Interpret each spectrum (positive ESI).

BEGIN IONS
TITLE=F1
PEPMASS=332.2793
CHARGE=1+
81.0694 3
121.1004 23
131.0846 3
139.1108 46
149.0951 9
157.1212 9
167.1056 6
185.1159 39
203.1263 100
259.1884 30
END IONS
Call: Composition C18H38NO4+; not identified further. Likely class: Fatty Acyls. Confidence 1.00. Observed at 4.8 min. Energy setting: 27.
Peaks: 259.1884 C14H27O4+ (C4H11N lost); 203.1263 C10H19O4+ (C8H19N lost); 167.1056 C10H15O2+ (C8H23NO2 lost); 157.1212 C9H17O2+ (C9H21NO2 lost); 149.0951 C10H13O+ (C8H25NO3 lost); 139.1108 C9H15O+ (C9H23NO3 lost); 121.1004 C9H13+

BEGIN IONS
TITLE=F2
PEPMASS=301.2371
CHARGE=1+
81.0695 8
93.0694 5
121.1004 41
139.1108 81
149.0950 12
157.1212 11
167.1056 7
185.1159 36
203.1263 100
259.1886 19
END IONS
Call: Ion C17H33O4+, likely [M+H]+ of C17H32O4; structure open. Confidence 0.82. Observed at 4.8 min. Energy setting: 27.
Possible structures for C17H32O4 [M+H]+ (probability): 0.23 10-O-butyl 1-O-propyl decanedioate, CCCCOC(=O)CCCCCCCCC(=O)OCCC; 0.03 10-O-(2-methylpropyl) 1-O-propyl decanedioate, CCCOC(=O)CCCCCCCCC(=O)OCC(C)C; 0.74 none of these
Peaks: 259.1886 C14H27O4+ (C3H6 lost); 203.1263 C10H19O4+ (C7H14 lost); 185.1159 C10H17O3+ (C7H16O lost); 157.1212 C9H17O2+ (C8H16O2 lost); 149.0950 C10H13O+ (C7H20O3 lost); 139.1108 C9H15O+ (C8H18O3 lost); 121.1004 C9H13+ (C8H20O4 lost); 93.0694 C7H9+; 81.0695 C6H9+

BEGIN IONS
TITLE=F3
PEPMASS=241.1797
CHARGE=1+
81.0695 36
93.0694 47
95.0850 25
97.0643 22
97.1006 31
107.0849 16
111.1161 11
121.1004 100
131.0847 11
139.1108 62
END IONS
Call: Composition C14H25O3+; not identified further. Confidence 0.93. Observed at 4.8 min. Energy setting: 27.
Peaks: 139.1108 C9H15O+ (C5H10O2 lost); 131.0847 C10H11+ (C4H14O3 lost); 121.1004 C9H13+ (C5H12O3 lost); 111.1161 C8H15+ (C6H10O3 lost); 107.0849 C8H11+ (C6H14O3 lost); 97.1006 C7H13+ (C7H12O3 lost); 97.0643 C6H9O+ (C8H16O2 lost); 95.0850 C7H11+ (C7H14O3 lost); 93.0694 C7H9+ (C7H16O3 lost); 81.0695 C6H9+ (C8H16O3 lost)

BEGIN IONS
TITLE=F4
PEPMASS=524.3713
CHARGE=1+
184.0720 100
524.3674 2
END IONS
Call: Composition C26H55NO7P+; not identified further. Likely class: Glycerophospholipids. Confidence 1.00. Observed at 4.9 min. Energy setting: 27.
Peaks: 524.3674 C26H55NO7P+ precursor; 184.0720 C5H15NO4P+

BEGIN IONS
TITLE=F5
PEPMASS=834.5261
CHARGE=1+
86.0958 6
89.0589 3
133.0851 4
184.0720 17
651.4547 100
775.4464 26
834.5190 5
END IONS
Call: Composition C44H78NNaO10P+; not identified further. Likely class: Glycerophospholipids. Another ion of the same compound would help confirm this. Confidence 0.92. Observed at 5.0 min. Energy setting: 27.
Peaks: 834.5190 C44H78NNaO10P+ precursor; 775.4464 C41H69NaO10P+ (C3H9N lost); 86.0958 C5H12N+

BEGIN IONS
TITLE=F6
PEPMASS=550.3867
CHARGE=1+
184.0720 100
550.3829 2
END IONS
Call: Composition C28H57NO7P+; not identified further. Confidence 1.00. Observed at 5.0 min. Energy setting: 27.
Peaks: 550.3829 C28H57NO7P+ precursor; 184.0720 C5H15NO4P+

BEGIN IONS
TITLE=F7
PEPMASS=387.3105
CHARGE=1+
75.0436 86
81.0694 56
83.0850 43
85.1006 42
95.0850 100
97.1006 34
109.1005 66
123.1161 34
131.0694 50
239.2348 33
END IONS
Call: Composition C22H43O5+; not identified further. Confidence 0.96. Observed at 5.0 min. Energy setting: 27.
Peaks: 239.2348 C16H31O+ (C6H12O4 lost); 131.0694 C6H11O3+; 123.1161 C9H15+; 109.1005 C8H13+; 97.1006 C7H13+; 95.0850 C7H11+; 85.1006 C6H13+; 83.0850 C6H11+; 81.0694 C6H9+; 75.0436 C3H7O2+

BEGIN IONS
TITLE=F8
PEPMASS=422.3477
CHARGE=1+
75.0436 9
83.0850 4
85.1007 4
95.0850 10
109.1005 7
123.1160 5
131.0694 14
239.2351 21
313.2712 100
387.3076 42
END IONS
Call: Ion C22H48NO6+, likely [M+NH4]+ of C22H44O6; structure open. Likely class: Glycerolipids. Confidence 1.00. Observed at 5.0 min. Energy setting: 27.
Possible structures for C22H44O6 [M+NH4]+ (probability): 0.44 [3-(2,3-dihydroxypropoxy)-2-hydroxypropyl] hexadecanoate, CCCCCCCCCCCCCCCC(=O)OCC(O)COCC(O)CO; 0.05 CC(C)CCCCCCCCCCCCC(=O)OCC(O)COCC(O)CO; 0.04 [2-(2,3-dihydroxypropoxy)-3-hydroxypropyl] hexadecanoate, CCCCCCCCCCCCCCCC(=O)OCC(CO)OCC(O)CO; 0.03 CCCCCCCCCCCCCCCC(=O)OC(CO)COCC(O)CO (in silico); 0.44 none of these
Peaks: 387.3076 C22H43O5+ (H2O + NH3 lost); 313.2712 C19H37O3+ (C3H11NO3 lost); 131.0694 C6H11O3+; 123.1160 C9H15+; 109.1005 C8H13+; 95.0850 C7H11+; 85.1007 C6H13+; 83.0850 C6H11+; 75.0436 C3H7O2+

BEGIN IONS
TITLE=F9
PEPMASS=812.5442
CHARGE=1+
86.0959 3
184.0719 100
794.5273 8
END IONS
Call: Composition C44H79NO10P+; not identified further. Confidence 0.97. Observed at 5.1 min. Energy setting: 27.
Peaks: 794.5273 C44H77NO9P+ (H2O lost); 184.0719 C5H15NO4P+

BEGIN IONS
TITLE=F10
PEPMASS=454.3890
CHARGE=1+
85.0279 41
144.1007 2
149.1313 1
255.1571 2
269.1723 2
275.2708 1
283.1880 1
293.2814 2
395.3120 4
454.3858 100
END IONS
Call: Fragments are those of a acylcarnitine. Mass fits CAR 20:1, C27H51NO4, as [M+H]+. Observed at 5.2 min. Energy setting: 27.
Peaks: 454.3858 C27H52NO4+ precursor; 395.3120 C24H43O4+ (C3H9N lost); 293.2814 C20H37O+ (C7H15NO3 lost); 269.1723 C15H25O4+ (C12H27N lost); 255.1571 C14H23O4+ (C13H29N lost); 144.1007 C7H14NO2+; 85.0279 C4H5O2+

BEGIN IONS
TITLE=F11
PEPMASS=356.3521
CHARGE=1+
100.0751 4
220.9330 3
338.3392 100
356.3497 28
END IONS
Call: Composition C22H46NO2+; not identified further. Confidence 0.99. Observed at 5.3 min. Energy setting: 27.
Possible structures for C22H45NO2 [M+H]+ (probability): 0.06 N-butyl-12-hydroxyoctadecanamide, CCCCCCC(O)CCCCCCCCCCC(=O)NCCCC; 0.03 CCCCCCCCCCCCCCCC(O)CC(=O)NCC(C)C (in silico); 0.91 none of these
Peaks: 356.3497 C22H46NO2+ precursor; 338.3392 C22H44NO+ (H2O lost); 100.0751 C5H10NO+

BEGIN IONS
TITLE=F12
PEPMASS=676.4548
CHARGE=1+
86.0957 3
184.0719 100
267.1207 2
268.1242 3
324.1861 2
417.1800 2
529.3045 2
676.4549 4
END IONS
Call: Composition C35H67NO9P+; not identified further. Likely class: Glycerophospholipids. Confidence 0.96. Observed at 5.4 min. Energy setting: 27.
Peaks: 676.4549 C35H67NO9P+ precursor; 184.0719 C5H15NO4P+

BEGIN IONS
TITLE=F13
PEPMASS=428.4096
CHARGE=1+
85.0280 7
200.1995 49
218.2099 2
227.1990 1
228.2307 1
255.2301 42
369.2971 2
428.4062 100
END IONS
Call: Tentative composition C26H54NO3+. Confidence 0.58. Observed at 5.5 min. Energy setting: 27.
Peaks: 428.4062 C26H54NO3+ precursor; 255.2301 C16H31O2+ (C10H23NO lost); 218.2099 C12H28NO2+; 200.1995 C12H26NO+; 85.0280 C4H5O2+

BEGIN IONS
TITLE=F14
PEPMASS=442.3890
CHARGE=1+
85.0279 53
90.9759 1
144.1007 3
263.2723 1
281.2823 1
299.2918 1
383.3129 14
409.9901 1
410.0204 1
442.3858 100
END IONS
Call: acylcarnitine; CAR 19:0; C26H51NO4; [M+H]+. Observed at 5.5 min. Energy setting: 27.
Peaks: 442.3858 C26H52NO4+ precursor; 383.3129 C23H43O4+ (C3H9N lost); 144.1007 C7H14NO2+; 85.0279 C4H5O2+

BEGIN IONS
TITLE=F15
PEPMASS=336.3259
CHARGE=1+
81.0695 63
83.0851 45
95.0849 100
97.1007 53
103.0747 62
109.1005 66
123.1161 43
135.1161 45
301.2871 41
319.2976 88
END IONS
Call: Composition C22H42NO+; not identified further. Confidence 0.99. Observed at 5.6 min. Energy setting: 27.
Peaks: 319.2976 C22H39O+ (NH3 lost); 301.2871 C22H37+ (H2O + NH3 lost); 135.1161 C10H15+; 123.1161 C9H15+; 109.1005 C8H13+; 97.1007 C7H13+; 95.0849 C7H11+; 83.0851 C6H11+; 81.0695 C6H9+

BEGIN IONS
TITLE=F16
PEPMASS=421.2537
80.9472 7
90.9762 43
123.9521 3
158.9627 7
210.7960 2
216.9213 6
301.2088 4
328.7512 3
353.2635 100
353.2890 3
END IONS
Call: Unknown. Observed at 5.6 min. Energy setting: 27.

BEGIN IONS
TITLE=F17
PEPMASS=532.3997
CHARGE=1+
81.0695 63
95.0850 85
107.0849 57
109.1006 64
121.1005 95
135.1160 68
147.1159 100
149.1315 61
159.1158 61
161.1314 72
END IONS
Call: Ion C32H54NO5+, likely [M+NH4]+ of C32H50O5; structure open. Confidence 0.98. Observed at 5.7 min. Energy setting: 27.
Peaks: 161.1314 C12H17+; 159.1158 C12H15+; 149.1315 C11H17+; 147.1159 C11H15+; 135.1160 C10H15+; 121.1005 C9H13+; 109.1006 C8H13+; 107.0849 C8H11+; 95.0850 C7H11+; 81.0695 C6H9+

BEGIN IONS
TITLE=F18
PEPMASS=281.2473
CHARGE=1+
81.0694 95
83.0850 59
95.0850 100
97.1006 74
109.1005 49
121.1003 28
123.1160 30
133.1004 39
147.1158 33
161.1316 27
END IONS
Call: Composition C18H33O2+; not identified further. Likely class: Fatty Acyls. Confidence 1.00. Observed at 5.7 min. Energy setting: 27.
Peaks: 147.1158 C11H15+ (C7H18O2 lost); 133.1004 C10H13+ (C8H20O2 lost); 123.1160 C9H15+ (C9H18O2 lost); 121.1003 C9H13+ (C9H20O2 lost); 109.1005 C8H13+ (C10H20O2 lost); 97.1006 C7H13+ (C11H20O2 lost); 95.0850 C7H11+ (C11H22O2 lost); 83.0850 C6H11+ (C12H22O2 lost); 81.0694 C6H9+

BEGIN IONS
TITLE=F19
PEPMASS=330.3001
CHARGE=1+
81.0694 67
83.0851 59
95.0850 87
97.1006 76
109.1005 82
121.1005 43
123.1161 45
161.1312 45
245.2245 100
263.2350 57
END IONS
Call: Composition C19H40NO3+; not identified further. Confidence 0.93. Observed at 5.7 min. Energy setting: 27.
Peaks: 263.2350 C18H31O+ (CH9NO2 lost); 245.2245 C18H29+ (CH11NO3 lost); 161.1312 C12H17+ (C7H23NO3 lost); 123.1161 C9H15+; 121.1005 C9H13+; 109.1005 C8H13+; 97.1006 C7H13+; 95.0850 C7H11+; 83.0851 C6H11+; 81.0694 C6H9+

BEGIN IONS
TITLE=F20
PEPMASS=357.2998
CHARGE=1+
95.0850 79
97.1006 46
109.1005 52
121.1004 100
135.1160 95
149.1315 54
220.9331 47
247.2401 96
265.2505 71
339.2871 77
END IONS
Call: Lipid MG 18:1 (C21H40O4, [M+H]+), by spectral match. Double-bond position and branching are not determined. (monoacylglycerol). Observed at 5.7 min. Energy setting: 27.
Peaks: 339.2871 C21H39O3+ (H2O lost); 265.2505 C18H33O+ (C3H8O3 lost); 247.2401 C18H31+ (C3H10O4 lost); 149.1315 C11H17+; 135.1160 C10H15+; 121.1004 C9H13+; 109.1005 C8H13+; 97.1006 C7H13+; 95.0850 C7H11+

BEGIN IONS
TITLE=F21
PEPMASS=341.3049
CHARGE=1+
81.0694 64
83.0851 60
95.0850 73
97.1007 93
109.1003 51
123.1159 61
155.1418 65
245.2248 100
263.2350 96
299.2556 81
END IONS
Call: Composition C21H41O3+; not identified further. Confidence 0.99. Observed at 5.7 min. Energy setting: 27.
Peaks: 299.2556 C18H35O3+ (C3H6 lost); 263.2350 C18H31O+ (C3H10O2 lost); 245.2248 C18H29+ (C3H12O3 lost); 155.1418 C10H19O+ (C11H22O2 lost); 123.1159 C9H15+; 109.1003 C8H13+; 97.1007 C7H13+; 95.0850 C7H11+; 83.0851 C6H11+; 81.0694 C6H9+

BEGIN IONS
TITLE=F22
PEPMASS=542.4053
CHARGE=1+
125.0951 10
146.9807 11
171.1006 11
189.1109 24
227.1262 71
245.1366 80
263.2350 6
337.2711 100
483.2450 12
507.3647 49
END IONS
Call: Composition C30H56NO7+; not identified further. Confidence 0.99. Observed at 5.8 min. Energy setting: 27.
Peaks: 507.3647 C30H51O6+ (H2O + NH3 lost); 337.2711 C21H37O3+; 263.2350 C18H31O+; 245.1366 C12H21O5+; 227.1262 C12H19O4+; 189.1109 C9H17O4+; 171.1006 C9H15O3+; 125.0951 C8H13O+

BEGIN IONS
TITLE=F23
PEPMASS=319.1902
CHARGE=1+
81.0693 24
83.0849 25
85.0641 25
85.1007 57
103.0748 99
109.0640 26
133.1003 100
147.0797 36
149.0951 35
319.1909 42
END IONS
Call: Tentative composition C19H27O4+. Confidence 0.88. Observed at 5.8 min. Energy setting: 27.
Peaks: 319.1909 C19H27O4+ precursor; 149.0951 C10H13O+ (C9H14O3 lost); 147.0797 C10H11O+ (C9H16O3 lost); 133.1003 C10H13+ (C9H14O4 lost); 109.0640 C7H9O+; 103.0748 C5H11O2+; 85.1007 C6H13+; 85.0641 C5H9O+; 83.0849 C6H11+; 81.0693 C6H9+

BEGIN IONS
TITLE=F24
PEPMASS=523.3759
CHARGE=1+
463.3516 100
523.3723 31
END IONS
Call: Ion C32H52NaO4+, likely [M+Na]+ of C32H52O4; structure open. Confidence 0.94. Observed at 5.9 min. Energy setting: 27.
Peaks: 523.3723 C32H52NaO4+ precursor; 463.3516 C30H48NaO2+ (C2H4O2 lost)

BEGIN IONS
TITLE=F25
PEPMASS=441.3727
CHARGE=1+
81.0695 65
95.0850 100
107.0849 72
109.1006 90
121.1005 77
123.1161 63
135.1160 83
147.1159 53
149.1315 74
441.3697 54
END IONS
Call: Composition C30H49O2+; not identified further. Confidence 1.00. Observed at 5.9 min. Energy setting: 27.
Possible structures for C30H48O2 [M+H]+ (probability): 0.08 allobetulone, CC1(C)CCC23CCC4(C)C(CCC5C6(C)CCC(=O)C(C)(C)C6CCC54C)C2C1OC3; 0.04 Betulinaldehyde, C=C(C)C1CCC2(C=O)CCC3(C)C(CCC4C5(C)CCC(O)C(C)(C)C5CCC43C)C12; 0.04 CC1(C)CCC23CCC4(C)C(CCC5C6(C)C(=O)CCC(C)(C)C6CCC54C)C2C1OC3; 0.03 C=C(C=O)C1CCC2(C)CCC3(C)C(CCC4C5(C)CCC(O)C(C)(C)C5CCC43C)C12; 0.81 none of these
Peaks: 441.3697 C30H49O2+ precursor; 149.1315 C11H17+; 147.1159 C11H15+; 135.1160 C10H15+; 123.1161 C9H15+; 121.1005 C9H13+; 109.1006 C8H13+; 107.0849 C8H11+; 95.0850 C7H11+; 81.0695 C6H9+

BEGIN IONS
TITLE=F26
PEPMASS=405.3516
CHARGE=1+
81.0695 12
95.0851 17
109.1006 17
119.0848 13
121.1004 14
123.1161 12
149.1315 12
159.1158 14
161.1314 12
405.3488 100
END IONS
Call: Tentative composition C30H45+. Confidence 0.69. Observed at 5.9 min. Energy setting: 27.
Peaks: 405.3488 C30H45+ precursor; 161.1314 C12H17+; 159.1158 C12H15+; 149.1315 C11H17+; 123.1161 C9H15+; 121.1004 C9H13+; 119.0848 C9H11+; 109.1006 C8H13+; 95.0851 C7H11+; 81.0695 C6H9+

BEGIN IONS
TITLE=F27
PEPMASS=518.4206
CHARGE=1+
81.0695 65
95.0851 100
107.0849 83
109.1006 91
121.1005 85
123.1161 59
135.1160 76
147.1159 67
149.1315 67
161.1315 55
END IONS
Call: Composition C32H56NO4+; not identified further. Likely class: Prenol lipids. Confidence 0.99. Observed at 5.9 min. Energy setting: 27.
Peaks: 161.1315 C12H17+; 149.1315 C11H17+; 147.1159 C11H15+; 135.1160 C10H15+; 123.1161 C9H15+; 121.1005 C9H13+; 109.1006 C8H13+; 107.0849 C8H11+; 95.0851 C7H11+; 81.0695 C6H9+

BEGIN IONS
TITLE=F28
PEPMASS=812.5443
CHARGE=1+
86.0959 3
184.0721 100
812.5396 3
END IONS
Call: Composition C44H79NO10P+; not identified further. Likely class: Glycerophospholipids. Confidence 0.97. Observed at 5.9 min. Energy setting: 27.
Peaks: 812.5396 C44H79NO10P+ precursor; 184.0721 C5H15NO4P+

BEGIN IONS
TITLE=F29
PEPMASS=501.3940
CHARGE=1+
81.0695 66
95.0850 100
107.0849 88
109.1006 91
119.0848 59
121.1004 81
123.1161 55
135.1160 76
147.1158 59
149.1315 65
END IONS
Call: Composition C32H53O4+; not identified further. Confidence 1.00. Observed at 5.9 min. Energy setting: 27.
Peaks: 149.1315 C11H17+; 147.1158 C11H15+; 135.1160 C10H15+; 123.1161 C9H15+; 121.1004 C9H13+; 119.0848 C9H11+; 109.1006 C8H13+; 107.0849 C8H11+; 95.0850 C7H11+; 81.0695 C6H9+

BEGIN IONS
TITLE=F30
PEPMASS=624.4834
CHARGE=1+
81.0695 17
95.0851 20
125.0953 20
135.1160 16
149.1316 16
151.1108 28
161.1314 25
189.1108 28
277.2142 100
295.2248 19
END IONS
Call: Tentative composition C36H66NO7+. Confidence 0.51. Observed at 5.9 min. Energy setting: 27.
Peaks: 295.2248 C18H31O3+; 277.2142 C18H29O2+; 189.1108 C9H17O4+; 161.1314 C12H17+; 151.1108 C10H15O+; 149.1316 C11H17+; 135.1160 C10H15+; 125.0953 C8H13O+; 95.0851 C7H11+; 81.0695 C6H9+

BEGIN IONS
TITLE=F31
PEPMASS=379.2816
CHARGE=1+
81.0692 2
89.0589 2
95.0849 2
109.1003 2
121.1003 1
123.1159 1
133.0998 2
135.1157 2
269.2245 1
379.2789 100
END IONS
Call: Lipid MG 18:1 (C21H40O4, [M+Na]+); chains and positions are not fixed. Another ion of the same compound would help confirm this. Confidence 0.90. Observed at 5.9 min. Energy setting: 27.
Peaks: 379.2789 C21H40NaO4+ precursor; 269.2245 C20H29+ (CH11NaO4 lost); 135.1157 C10H15+; 133.0998 C10H13+; 123.1159 C9H15+; 121.1003 C9H13+; 109.1003 C8H13+; 95.0849 C7H11+; 81.0692 C6H9+

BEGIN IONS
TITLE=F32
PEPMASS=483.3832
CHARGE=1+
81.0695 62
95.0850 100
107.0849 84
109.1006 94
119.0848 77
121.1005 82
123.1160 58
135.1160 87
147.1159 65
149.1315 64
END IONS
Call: Ion C32H51O3+, likely [M+H]+ of C32H50O3; structure open. Likely class: Prenol lipids. Confidence 0.89. Observed at 5.9 min. Energy setting: 27.
Peaks: 149.1315 C11H17+; 147.1159 C11H15+; 135.1160 C10H15+; 123.1160 C9H15+; 121.1005 C9H13+; 119.0848 C9H11+; 109.1006 C8H13+; 107.0849 C8H11+; 95.0850 C7H11+; 81.0695 C6H9+

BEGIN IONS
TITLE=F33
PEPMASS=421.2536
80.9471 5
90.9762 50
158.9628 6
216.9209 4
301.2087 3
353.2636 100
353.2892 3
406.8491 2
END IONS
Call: Unassigned. Observed at 5.9 min. Energy setting: 27.

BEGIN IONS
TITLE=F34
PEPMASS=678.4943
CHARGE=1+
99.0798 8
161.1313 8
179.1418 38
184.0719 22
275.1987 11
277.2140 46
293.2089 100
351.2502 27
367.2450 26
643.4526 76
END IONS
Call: Level 4: C39H68NO8+. Observed at 6.0 min. Energy setting: 27.
Peaks: 643.4526 C39H63O7+ (H2O + NH3 lost); 367.2450 C21H35O5+; 351.2502 C21H35O4+; 293.2089 C18H29O3+; 277.2140 C18H29O2+; 275.1987 C18H27O2+; 184.0719 C9H12O4+•; 179.1418 C12H19O+; 161.1313 C12H17+; 99.0798 C6H11O+

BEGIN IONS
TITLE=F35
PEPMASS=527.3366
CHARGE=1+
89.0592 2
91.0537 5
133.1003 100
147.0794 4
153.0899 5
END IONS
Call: Ion C32H47O6+, likely [M+H]+ of C32H46O6; structure open. Confidence 0.78. Observed at 6.0 min. Energy setting: 27.
Peaks: 153.0899 C9H13O2+; 133.1003 C10H13+; 91.0537 C7H7+

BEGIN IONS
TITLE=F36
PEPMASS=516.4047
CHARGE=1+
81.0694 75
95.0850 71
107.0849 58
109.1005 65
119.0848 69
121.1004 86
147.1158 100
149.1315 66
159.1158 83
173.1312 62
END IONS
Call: Ion C32H54NO4+, likely [M+NH4]+ of C32H50O4; structure open. Confidence 0.92. Observed at 6.4 min. Energy setting: 27.
Peaks: 173.1312 C13H17+; 159.1158 C12H15+; 149.1315 C11H17+; 147.1158 C11H15+; 121.1004 C9H13+; 119.0848 C9H11+; 109.1005 C8H13+; 107.0849 C8H11+; 95.0850 C7H11+; 81.0694 C6H9+

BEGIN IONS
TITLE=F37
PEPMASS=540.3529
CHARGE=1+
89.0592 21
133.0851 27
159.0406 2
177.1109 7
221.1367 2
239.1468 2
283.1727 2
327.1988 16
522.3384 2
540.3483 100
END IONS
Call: Formula only (level 4): C29H49NO8, [M+H]+. Observed at 6.4 min. Energy setting: 27.
Peaks: 540.3483 C29H50NO8+ precursor; 522.3384 C29H48NO7+ (H2O lost); 327.1988 C14H31O8+; 283.1727 C12H27O7+; 239.1468 C10H23O6+

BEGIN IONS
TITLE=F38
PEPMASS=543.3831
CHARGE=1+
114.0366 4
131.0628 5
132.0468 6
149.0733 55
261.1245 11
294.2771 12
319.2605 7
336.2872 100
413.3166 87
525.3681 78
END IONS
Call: Ion C29H55N2O5S+, likely [M+H]+ of C29H54N2O5S; structure open. Likely class: Fatty Acyls. Confidence 0.95. Observed at 6.6 min. Energy setting: 27.
Possible structures for C29H54N2O5S [M+H]+ (probability): 0.17 CCCCCCCCC=CCCCCCCCC(=O)SCCNC(=O)CCNC(=O)C(O)C(C)(C)CO (in silico); 0.83 none of these
Peaks: 525.3681 C29H53N2O4S+ (H2O lost); 413.3166 C23H45N2O2S+ (C6H10O3 lost); 336.2872 C21H38NO2+; 319.2605 C21H35O2+; 294.2771 C19H36NO+; 261.1245 C11H21N2O3S+; 149.0733 C5H13N2OS+; 132.0468 C5H10NOS+; 131.0628 C5H11N2S+; 114.0366 C5H8NS+

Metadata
Organism or sample type: Helicoverpa armigera
MS platform: Thermo Fusion Tribrid Orbitrap
Medium: artificial diet
Material: whole larvae
Time: early response (0.5-6 h)
Treatment: artificial diet (control)
Method: positive mode
This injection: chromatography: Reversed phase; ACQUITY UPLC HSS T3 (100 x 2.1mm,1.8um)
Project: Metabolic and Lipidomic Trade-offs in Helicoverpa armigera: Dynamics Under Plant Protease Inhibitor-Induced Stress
